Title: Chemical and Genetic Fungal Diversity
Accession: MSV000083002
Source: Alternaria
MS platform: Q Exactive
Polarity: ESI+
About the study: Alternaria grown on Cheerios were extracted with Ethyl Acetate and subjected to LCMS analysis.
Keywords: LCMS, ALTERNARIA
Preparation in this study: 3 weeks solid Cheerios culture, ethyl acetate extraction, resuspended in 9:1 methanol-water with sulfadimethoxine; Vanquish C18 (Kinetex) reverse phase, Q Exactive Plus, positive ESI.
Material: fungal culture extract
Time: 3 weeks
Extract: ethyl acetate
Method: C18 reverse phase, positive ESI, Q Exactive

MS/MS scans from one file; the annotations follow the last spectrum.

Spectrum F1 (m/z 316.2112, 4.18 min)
69.0698; 36
81.0697; 29
83.0854; 43 <C6H11+>
86.0599; 999 <C4H8NO+>
93.0698; 32
95.0853; 43 <C7H11+>
97.0646; 43 <C6H9O+>
104.0704; 49 <C4H10NO2+>
107.0853; 44 <C8H11+>
109.1009; 32
111.0803; 37
115.0751; 31
149.1322; 162 <C11H17+>
167.1427; 233 <C11H19O+>
185.1533; 146 <C11H21O2+>
231.1584; 32
234.1847; 31
316.2106; 74 <C16H30NO5+ (precursor)>
Spectrum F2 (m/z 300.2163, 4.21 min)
69.0698; 89 <C5H9+>
73.0647; 106 <C4H9O+>
81.0697; 131 <C6H9+>
86.0599; 288 <C4H8NO+>
95.0854; 404 <C7H11+>
104.0704; 190 <C4H10NO2+>
109.1010; 276 <C8H13+>
121.1010; 91
123.1166; 137 <C9H15+>
151.1478; 999 <C11H19+>
152.1512; 75
161.1321; 90 <C12H17+>
169.1584; 89 <C11H21O+>
179.1427; 374 <C12H19O+>
198.1121; 155 <C10H16NO3+>
215.1638; 107 <C12H23O3+ (C4H7NO lost)>
282.2057; 391 <C16H28NO3+ (H2O lost)>
300.2163; 308 <C16H30NO4+ (precursor)>
Spectrum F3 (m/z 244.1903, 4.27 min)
57.0337; 179 <C3H5O+>
71.0490; 999 <C4H7O+>
79.0541; 138 <C6H7+>
81.0697; 367 <C6H9+>
85.0646; 209 <C5H9O+>
93.0696; 133 <C7H9+>
95.0853; 137 <C7H11+>
97.0646; 227 <C6H9O+>
105.0697; 201 <C8H9+>
123.0802; 168 <C8H11O+>
137.0959; 135
167.0885; 180
191.1428; 149 <C13H19O+ (2 H2O + NH3 lost)>
198.0546; 195
199.0623; 310
209.1532; 527 <C13H21O2+ (H2O + NH3 lost)>
226.0493; 636
227.1091; 196
Spectrum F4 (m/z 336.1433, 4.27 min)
67.0542; 231 <C5H7+>
81.0698; 77 <C6H9+>
95.0490; 999 <C6H7O+>
107.0853; 64 <C8H11+>
139.0387; 65 <C7H7O3+>
181.0492; 169 <C9H9O4+>
203.1061; 125 <C13H15O2+>
229.1214; 67 <C15H17O2+>
231.1010; 177 <C14H15O3+>
233.0441; 66 <C12H9O5+>
249.1597; 80
257.1166; 191 <C16H17O3+ (CH5NO3 lost)>
273.1115; 480 <C16H17O4+ (CH5NO2 lost)>
290.1376; 62 <C16H20NO4+ (CH2O2 lost)>
296.1825; 105
301.1062; 298 <C17H17O5+ (H2O + NH3 lost)>
318.1324; 146 <C17H20NO5+ (H2O lost)>
319.1967; 66
Spectrum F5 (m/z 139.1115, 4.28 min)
55.0545; 116 <C4H7+ (C5H8O lost)>
56.9649; 144
57.0337; 128 <C3H5O+ (C6H10 lost)>
67.0542; 142 <C5H7+ (C4H8O lost)>
69.0698; 178 <C5H9+ (C4H6O lost)>
79.0541; 168 <C6H7+ (C3H8O lost)>
81.0697; 206 <C6H9+ (C3H6O lost)>
83.0490; 387 <C5H7O+ (C4H8 lost)>
93.0697; 437 <C7H9+ (C2H6O lost)>
95.0489; 141 <C6H7O+ (C3H8 lost)>
95.0853; 280 <C7H11+ (C2H4O lost)>
97.0646; 292 <C6H9O+ (C3H6 lost)>
111.0438; 324
111.0802; 116 <C7H11O+ (C2H4 lost)>
121.0282; 433
121.0646; 142
121.1008; 272
139.1117; 999 <C9H15O+ (precursor)>
Spectrum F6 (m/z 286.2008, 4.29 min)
71.0491; 535 <C4H7O+>
81.0698; 206 <C6H9+>
86.0598; 589 <C4H8NO+>
95.0853; 282 <C7H11+>
104.0704; 289 <C4H10NO2+>
107.0853; 550 <C8H11+>
109.1010; 762 <C8H13+>
113.0595; 480 <C6H9O2+>
124.1119; 842 <C8H14N+>
127.1115; 908 <C8H15O+>
130.0498; 206 <C5H8NO3+>
137.1323; 549 <C10H17+>
142.1224; 392 <C8H16NO+>
153.0907; 277 <C9H13O2+>
165.1271; 322 <C11H17O+>
170.1172; 669 <C9H16NO2+>
268.1903; 999 <C15H26NO3+ (H2O lost)>
286.2019; 700 <C15H28NO4+ (precursor)>
Spectrum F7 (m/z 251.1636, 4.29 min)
67.0542; 281 <C5H7+>
69.0698; 708 <C5H9+>
71.0490; 553 <C4H7O+>
91.0540; 229 <C7H7+>
93.0697; 827 <C7H9+>
95.0489; 638 <C6H7O+>
97.0646; 757 <C6H9O+>
107.0853; 437 <C8H11+>
121.0645; 999 <C8H9O+>
121.1009; 350
123.0801; 291 <C8H11O+>
137.0594; 238 <C8H9O2+>
149.0958; 354 <C10H13O+>
165.0543; 350 <C9H9O3+ (C6H14 lost)>
191.1426; 716 <C13H19O+ (C2H4O2 lost)>
201.0753; 378
209.1531; 568 <C13H21O2+ (C2H2O lost)>
251.1626; 611 <C15H23O3+ (precursor)>
Spectrum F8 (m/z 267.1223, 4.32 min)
55.0545; 576 <C4H7+>
67.0542; 511 <C5H7+>
69.0699; 841 <C5H9+>
71.0491; 746 <C4H7O+>
83.0854; 744 <C6H11+>
93.0697; 897 <C7H9+>
95.0490; 508 <C6H7O+>
95.0854; 578 <C7H11+>
105.0697; 488 <C8H9+>
107.0853; 484 <C8H11+>
109.1010; 546 <C8H13+>
111.0802; 999 <C7H11O+>
133.1010; 501 <C10H13+>
151.1479; 559 <C11H19+>
153.0544; 492 <C8H9O3+>
207.1012; 556 <C12H15O3+ (C2H4O2 lost)>
221.1164; 589 <C13H17O3+ (CH2O2 lost)>
249.1117; 557 <C14H17O4+ (H2O lost)>

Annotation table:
F1 (316.2112): Ion C16H30NO5+, likely [M+H]+ of C16H29NO5; structure open. Likely class: Carboxylic acids and derivatives.
Ranked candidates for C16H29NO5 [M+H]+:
  O=C(O)CCCCCCCCCCC(=O)NCCCC(=O)O (in silico), p=0.11
  something else, p=0.89
F2 (300.2163): The ion is C16H30NO4+.
F3 (244.1903): Ion C13H26NO3+, likely [M+NH4]+ of C13H22O3; structure open. Estimated probability 0.92.
F4 (336.1433): The ion is C17H22NO6+.
F5 (139.1115): The ion is C9H15O+.
Ranked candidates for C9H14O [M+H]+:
  2,4-Nonadienal, CCCCC=CC=CC=O, p=0.25
  something else, p=0.75
F6 (286.2008): The ion is C15H28NO4+.
F7 (251.1636): The ion is C15H23O3+.
F8 (267.1223): The ion is C14H19O5+. Estimated probability 0.98.
